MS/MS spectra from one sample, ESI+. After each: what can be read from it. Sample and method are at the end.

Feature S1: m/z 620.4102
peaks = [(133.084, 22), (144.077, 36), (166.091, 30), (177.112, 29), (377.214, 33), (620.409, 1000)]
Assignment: Unknown. Elutes at 643 s.

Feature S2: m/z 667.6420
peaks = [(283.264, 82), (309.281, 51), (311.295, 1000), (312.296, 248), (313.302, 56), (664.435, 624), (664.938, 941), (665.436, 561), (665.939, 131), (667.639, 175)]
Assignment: No annotation. Elutes at 642 s.

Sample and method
Species named by the depositors: Homo sapiens
Instrument: maXis
Preparation in this study: Dust extracts analysed by reversed-phase LC on a Bruker maXis QTOF, positive mode data-dependent MS/MS, m/z 50-2000, 16 min gradient.
Material: child mattress dust
Health: no asthma
Dataset: Mattress Dust
MassIVE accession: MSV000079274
